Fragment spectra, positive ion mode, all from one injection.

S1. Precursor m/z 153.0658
above 50% of base peak	153.066 [C7H9N2O2+ precursor]
below 15%	56.050 [C3H6N+ (loss of C4H3NO2)] / 57.034 [C3H5O+ (loss of C4H4N2O)] / 69.045 [C3H5N2+ (loss of C4H4O2)] / 70.942 / 70.958 / 71.952 / 80.049 [C5H6N+ (loss of C2H3NO2)] / 85.065 [C5H9O+ (loss of C2N2O)] / 88.952 / 92.049 [C6H6N+ (loss of CH3NO2)] / 97.065 [C6H9O+ (loss of CN2O)] / 106.049 / 108.044 [C6H6NO+ (loss of CH3NO)] / 110.035 / 110.060 [C6H8NO+ (loss of HNCO)] / 111.968 / 112.076 / 116.966 / 122.024 [C6H4NO2+ (loss of CH5N)] / 124.076 / 126.055 [C6H8NO2+ (loss of HCN)] / 128.045 / 129.979 / 130.982 / 134.096 / 135.003 / 135.029 / 135.055 [C7H7N2O+ (loss of H2O)] / 136.014 / 136.039 [C7H6NO2+ (loss of NH3)] / 136.048 / 136.075
Interpretation: C7H9N2O2+; most likely C7H8N2O2 as [M+H]+. No structure assigned. RT = 22 s.
Chance of each structure for C7H8N2O2 [M+H]+: N1-Methyl-2-pyridone-5-carboxamide, Cn1cc(C(N)=O)ccc1=O 0.31; N1-Methyl-4-pyridone-3-carboxamide, Cn1ccc(=O)c(C(N)=O)c1 0.04; 3-Amino-4-hydroxybenzamide, NC(=O)c1ccc(O)c(N)c1 0.04; none of these 0.61

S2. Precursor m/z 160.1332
above 50% of base peak	114.128 [C7H16N+ (loss of CH2O2)]
15-50%	72.937 / 113.964
below 15%	55.055 / 56.943 / 90.948 / 97.101 / 115.131 / 130.966 / 131.974 / 141.959 / 148.977 / 154.990
Interpretation: The ion is C8H18NO2+. RT = 125 s

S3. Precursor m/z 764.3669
above 50% of base peak	126.055 [C6H8NO2+] / 173.128 [C8H17N2O2+] / 200.139 [C9H18N3O2+] / 228.134 [C10H18N3O3+] / 311.171 [C14H23N4O4+]
15-50%	74.060 [C3H8NO+] / 84.044 [C4H6NO+] / 86.097 [C5H12N+] / 201.124 [C9H17N2O3+] / 204.086 [C8H14NO5+] / 334.161
below 15%	67.050 / 72.081 [C4H10N+] / 138.055 [C7H8NO2+] / 155.116 / 183.113 [C9H15N2O2+] / 235.883 / 329.179 [C9H25N6O7+] / 404.379 / 410.239 / 630.137 / 674.199 / 687.150 / 710.671 / 729.021 / 749.014
Interpretation: C31H54N7O15+; most likely C31H53N7O15 as [M+H]+. No structure assigned. RT = 128 s

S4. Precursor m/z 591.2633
above 50% of base peak	70.065 [C4H8N+] / 153.102 [C8H13N2O+] / 201.106 [C9H17N2OS+] / 229.101 / 435.173 [C17H31N4O5S2+]
15-50%	104.053 [C4H10NS+] / 120.080 [C8H10N+] / 207.081
below 15%	56.050 / 56.904 / 72.081 [C4H10N+] / 84.038 / 85.938 / 86.096 [C5H12N+] / 112.106 / 115.087 [C5H11N2O+] / 129.102 [C6H13N2O+] / 235.094 / 248.975 / 254.151 / 263.088 / 292.998 / 338.119 [C12H24N3O4S2+] / 360.141 [C15H26N3O3S2+] / 436.173 [C21H30N3O3S2+]
Interpretation: C24H43N6O7S2+; most likely C24H42N6O7S2 as [M+H]+. No structure assigned. Class: Polypeptides. RT = 167 s.
Chance of each structure for C24H42N6O7S2 [M+H]+: CSCCC(NC(=O)C(CCSC)NC(=O)C1CCCN1C(=O)C(NC(=O)CN)C(C)C)C(=O)NCC(=O)O (in silico) 0.18; none of these 0.82

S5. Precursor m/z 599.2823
above 50% of base peak	70.065 [C4H8N+] / 141.102 [C7H13N2O+]
15-50%	169.097 [C8H13N2O2+] / 199.107 [C9H15N2O3+] / 227.103 [C10H15N2O4+]
below 15%	72.081 / 83.066 / 84.044 / 84.081 / 84.950 / 98.060 / 102.055 / 102.091 [C5H12NO+] / 126.055 / 176.922 / 183.858 / 188.071 / 195.113 / 316.129 [C16H18N3O4+] / 395.192 / 431.192 [C21H27N4O6+] / 528.248 / 589.649 / 599.285 [C29H39N6O8+ precursor]
Interpretation: C29H39N6O8+; most likely C29H38N6O8 as [M+H]+. No structure assigned. RT = 168 s.
Chance of each structure for C29H38N6O8 [M+H]+: CC(N)C(=O)N1CCCC1C(=O)N1CCCC1C(=O)NC(CCC(=O)O)C(=O)NC(Cc1c[nH]c2ccccc12)C(=O)O (in silico) 0.22; none of these 0.78

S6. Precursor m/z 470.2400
above 50% of base peak	70.065 [C4H8N+] / 141.102 [C7H13N2O+] / 302.149 [C16H20N3O3+]
15-50%	169.097 [C8H13N2O2+]
below 15%	197.904 / 371.420 / 376.353 / 399.078 / 399.200 / 456.904
Interpretation: C24H32N5O5+; most likely C24H31N5O5 as [M+H]+. No structure assigned. Class: Polypeptides. RT = 170 s.
Chance of each structure for C24H31N5O5 [M+H]+: CC(N)C(=O)N1CCCC1C(=O)N1CCCC1C(=O)NC(Cc1c[nH]c2ccccc12)C(=O)O (in silico) 0.21; none of these 0.79

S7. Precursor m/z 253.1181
above 50% of base peak	189.066 [C10H9N2O2+ (loss of C2H8O2)]
15-50%	204.065 [C11H10NO3+ (loss of CH7NO)] / 236.092 [C12H14NO4+ (loss of NH3)]
below 15%	161.071 [C9H9N2O+ (loss of C3H8O3)] / 172.039 [C10H6NO2+ (loss of C2H11NO2)] / 190.069 / 221.092
Interpretation: The ion is C12H17N2O4+. RT = 188 s

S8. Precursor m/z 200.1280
above 50% of base peak	74.097 [C4H12N+] / 128.951 / 154.123 [C9H16NO+ (loss of CH2O2)]
15-50%	55.935 / 100.076 [C5H10NO+] / 112.112 [C7H14N+ (loss of C3H4O3)] / 135.945 / 146.961 / 151.075 [C9H11O2+ (loss of CH7NO)] / 153.957 / 155.975 / 158.118 [C8H16NO2+ (loss of C2H2O)] / 158.962 / 177.956 / 200.128 [C10H18NO3+ precursor]
below 15%	70.958 / 72.081 [C4H10N+] / 76.928 / 81.070 / 88.968 / 90.948 / 95.085 [C7H11+] / 96.081 [C6H10N+] / 102.948 / 105.070 [C8H9+ (loss of C2H9NO3)] / 107.951 / 109.101 / 111.984 / 117.960 / 123.081 [C8H11O+ (loss of C2H7NO2)] / 125.961 / 130.967 / 137.964 / 169.977 / 176.982 / 178.991
Interpretation: C10H18NO3+; most likely C10H17NO3 as [M+H]+. No structure assigned. RT = 202 s

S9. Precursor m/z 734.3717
above 50% of base peak	159.092 [C10H11N2+]
15-50%	60.045 [C2H6NO+] / 86.097 [C5H12N+] / 130.065 [C9H8N+] / 132.081 [C9H10N+] / 187.086 [C11H11N2O+] / 197.128 [C10H17N2O2+] / 215.139 [C10H19N2O3+] / 225.124 [C11H17N2O3+] / 246.124 [C13H16N3O2+] / 274.118 [C14H16N3O3+] / 312.154
below 15%	84.045 [C4H6NO+] / 89.060 [C4H9O2+] / 102.055 [C4H8NO2+] / 115.050 [C4H7N2O2+] / 129.066 [C5H9N2O2+] / 133.086 / 160.095 / 170.061 / 170.118 / 173.129 [C8H17N2O2+] / 183.092 / 201.124 [C9H17N2O3+] / 211.086 [C13H11N2O+] / 219.134 [C9H19N2O4+] / 228.113 [C13H14N3O+] / 243.134 [C11H19N2O4+] / 256.109 [C14H14N3O2+] / 294.145 / 330.166 / 343.143 / 361.152 / 388.187 / 405.215 / 498.234
Interpretation: C34H52N7O11+; most likely C34H51N7O11 as [M+H]+. No structure assigned. RT = 215 s

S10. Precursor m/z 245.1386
above 50% of base peak	121.101 [C9H13+] / 139.112 [C9H15O+] / 245.138 [C12H21O5+ precursor]
15-50%	58.066 / 79.054 [C6H7+] / 81.070 [C6H9+] / 93.070 [C7H9+] / 95.085 [C7H11+] / 111.117 [C8H15+] / 135.117 [C10H15+] / 145.101 [C11H13+] / 163.112 [C11H15O+ (loss of CH6O4)] / 227.127 [C12H19O4+ (loss of H2O)]
below 15%	55.055 [C4H7+] / 67.055 [C5H7+] / 69.070 [C5H9+] / 71.050 / 83.086 / 89.023 [C3H5O3+] / 97.065 [C6H9O+] / 107.049 / 107.085 [C8H11+] / 109.101 / 117.070 / 119.086 [C9H11+] / 122.105 / 125.059 [C7H9O2+] / 131.086 [C10H11+] / 139.075 [C8H11O2+] / 140.143 / 149.096 / 153.091 / 173.096 / 181.123 [C11H17O2+ (loss of CH2O2 + H2O)] / 185.117 [C10H17O3+ (loss of C2H4O2)] / 209.118 [C12H17O3+ (loss of 2 H2O)]
Interpretation: C12H21O5+; most likely C12H20O5 as [M+H]+. No structure assigned. RT = 251 s.
Chance of each structure for C12H20O5 [M+H]+: Pandangolide 1a, CC1CCCCCC(O)C(=O)C(O)CC(=O)O1 0.09; 6-[5-(carboxymethyl)oxolan-2-yl]hexanoic acid, O=C(O)CCCCCC1CCC(CC(=O)O)O1 0.05; O=C(O)CCCCCCCC1OC(=O)CC1O 0.03; none of these 0.83

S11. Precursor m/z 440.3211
above 50% of base peak	59.050 [C3H7O+] / 115.076 [C6H11O2+]
15-50%	117.091 [C6H13O2+]
below 15%	65.937 / 87.035 / 97.065 [C6H9O+] / 144.915 / 182.081 [C9H12NO3+] / 217.792 / 289.740
Interpretation: C21H46NO8+; most likely C21H42O8 as [M+NH4]+. No structure assigned. RT = 263 s.
Chance of each structure for C21H42O8 [M+NH4]+: CC(O)COC(C)COC(C)COC(C)COC(C)COC(C)COCC1CO1 (in silico) 0.10; CC(=O)COC(C)COC(C)COC(C)COC(C)COC(C)COC(C)CO (in silico) 0.03; none of these 0.87

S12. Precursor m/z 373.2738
above 50% of base peak	355.263 [C24H35O2+ (loss of H2O)]
15-50%	147.117 [C11H15+] / 159.117 [C12H15+] / 161.133 [C12H17+] / 373.273 [C24H37O3+ precursor]
below 15%	81.070 [C6H9+] / 93.070 [C7H9+] / 95.085 [C7H11+] / 99.044 [C5H7O2+] / 105.070 [C8H9+] / 106.083 / 109.101 [C8H13+] / 135.117 [C10H15+] / 141.166 / 145.102 [C11H13+] / 149.132 [C11H17+] / 173.132 [C13H17+] / 175.149 [C13H19+] / 193.123 [C12H17O2+] / 238.261 / 262.051
Interpretation: The ion is C24H37O3+. RT = 271 s

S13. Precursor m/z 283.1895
above 50% of base peak	195.175 [C13H23O+ (loss of C3H4O3)] / 265.179 [C16H25O3+ (loss of H2O)]
15-50%	67.055 [C5H7+] / 69.070 [C5H9+] / 81.070 [C6H9+] / 93.070 [C7H9+] / 95.085 [C7H11+] / 97.065 [C6H9O+] / 107.085 [C8H11+] / 121.101 [C9H13+] / 125.060 [C7H9O2+] / 135.117 [C10H15+] / 237.185 [C15H25O2+ (loss of CH2O2)] / 283.189 [C16H27O4+ precursor]
below 15%	55.054 [C4H7+] / 83.049 [C5H7O+] / 83.086 [C6H11+] / 84.960 / 89.060 / 95.049 [C6H7O+] / 97.101 [C7H13+] / 109.101 [C8H13+] / 111.044 [C6H7O2+] / 111.080 [C7H11O+] / 113.059 [C6H9O2+] / 119.049 [C8H7O+] / 123.117 [C9H15+] / 145.101 [C11H13+] / 149.097 [C10H13O+] / 151.112 [C10H15O+] / 167.796 / 177.164 [C13H21+] / 201.164 [C15H21+ (loss of CH6O4)] / 209.190 [C14H25O+ (loss of C2H2O3)] / 219.174 [C15H23O+ (loss of CH2O2 + H2O)] / 247.168
Interpretation: The ion is C16H27O4+. RT = 289 s

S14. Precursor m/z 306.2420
above 50% of base peak	306.242 [C19H32NO2+ precursor]
15-50%	274.216 [C18H28NO+ (loss of CH4O)]
below 15%	81.950 / 84.960 / 93.070 [C7H9+] / 95.061 / 133.101 [C10H13+] / 143.874 / 148.039 / 246.222 [C17H28N+ (loss of C2H4O2)] / 253.253 / 274.143 / 275.220
Interpretation: The ion is C19H32NO2+. RT = 305 s

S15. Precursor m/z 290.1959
above 50% of base peak	227.128 [C12H19O4+ (loss of C2H9NO)]
15-50%	111.044 [C6H7O2+] / 116.071 / 122.081 / 163.112 [C11H15O+] / 181.122 [C11H17O2+] / 191.106 [C12H15O2+ (loss of C2H13NO3)] / 209.117 [C12H17O3+ (loss of C2H11NO2)] / 241.143 [C13H21O4+ (loss of CH7NO)] / 242.248 / 267.058
below 15%	56.050 / 57.070 [C4H9+] / 67.055 [C5H7+] / 74.060 / 83.049 / 84.960 / 88.076 / 93.070 / 95.085 / 97.065 / 102.055 / 105.070 / 107.085 / 109.101 [C8H13+] / 117.074 / 118.086 / 119.086 / 121.101 [C9H13+] / 125.997 / 135.117 [C10H15+] / 143.086 / 153.127 [C10H17O+] / 173.096 [C12H13O+] / 185.049 / 222.779
Interpretation: The ion is C14H28NO5+. RT = 309 s

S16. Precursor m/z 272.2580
above 50% of base peak	254.248 [C16H32NO+ (loss of H2O)]
15-50%	100.076 [C5H10NO+] / 272.258 [C16H34NO2+ precursor]
below 15%	57.070 / 58.066 / 71.086 / 84.960 / 86.060 [C4H8NO+] / 118.086 / 181.123 / 192.911 / 255.251
Interpretation: C16H34NO2+; most likely C16H33NO2 as [M+H]+. No structure assigned. RT = 310 s.
Chance of each structure for C16H33NO2 [M+H]+: CCCCCCCCCCCCN1CCOC(O)C1 (in silico) 0.11; none of these 0.89

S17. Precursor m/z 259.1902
above 50% of base peak	81.070 [C6H9+] / 95.085 [C7H11+] / 97.101 [C7H13+] / 121.101 [C9H13+] / 177.164 [C13H21+ (loss of CH6O4)] / 195.174 [C13H23O+ (loss of CH2O2 + H2O)] / 259.189 [C14H27O4+ precursor]
15-50%	55.055 [C4H7+] / 57.070 [C4H9+] / 67.055 [C5H7+] / 69.070 [C5H9+] / 71.086 [C5H11+] / 83.086 [C6H11+] / 93.070 [C7H9+] / 97.065 [C6H9O+] / 107.085 [C8H11+] / 109.101 [C8H13+] / 111.080 [C7H11O+] / 111.117 [C8H15+] / 119.085 [C9H11+] / 125.096 [C8H13O+] / 135.117 [C10H15+] / 139.112 [C9H15O+] / 145.101 [C11H13+] / 172.942 / 187.148 [C14H19+ (loss of H8O4)] / 195.959 / 213.970
below 15%	70.066 / 79.054 [C6H7+] / 131.085 [C10H11+] / 153.128 [C10H17O+] / 190.953 / 198.222 / 218.974 / 223.170 [C14H23O2+ (loss of 2 H2O)]
Interpretation: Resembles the [M+H]+ spectrum of Brassylic acid (O=C(O)CCCCCCCCCCCC(=O)O, m/z 245.1747); the precursor differs by +CH2. Ion C14H27O4+, neutral C14H26O4. Most simply one more CH2 (methylated form or homolog), position undetermined. The formula is firmer than the structure. RT = 315 s

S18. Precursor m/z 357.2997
above 50% of base peak	57.070 [C4H9+] / 69.070 [C5H9+] / 81.070 [C6H9+] / 83.086 [C6H11+] / 95.086 [C7H11+] / 97.101 [C7H13+] / 109.101 [C8H13+] / 121.101 [C9H13+] / 135.117 [C10H15+] / 265.252 [C18H33O+ (loss of C3H8O3)] / 320.256 / 339.290 [C21H39O3+ (loss of H2O)]
15-50%	55.055 [C4H7+] / 57.034 [C3H5O+] / 67.055 [C5H7+] / 71.086 [C5H11+] / 85.101 [C6H13+] / 93.070 [C7H9+] / 97.065 [C6H9O+] / 107.086 [C8H11+] / 111.117 [C8H15+] / 123.117 [C9H15+] / 149.133 [C11H17+] / 247.242 [C18H31+] / 321.259 / 357.301 [C21H41O4+ precursor]
below 15%	79.054 [C6H7+] / 84.960 / 85.065 [C5H9O+] / 111.080 [C7H11O+] / 125.096 [C8H13O+] / 137.133 [C10H17+] / 163.149 [C12H19+] / 165.163 [C12H21+] / 315.188 / 335.191
Interpretation: Lipid MG 18:1 (C21H40O4, [M+H]+); chains and positions are not fixed. RT = 380 s

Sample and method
Source: Mus musculus
Acquired on: Q Exactive
Treatment: sleep deprivation
Extract: methanol-water (4:1)
Material: serum
Method: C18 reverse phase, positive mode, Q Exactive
Strain: C57BL/6N
Study: ONR Primary - plasma
Repository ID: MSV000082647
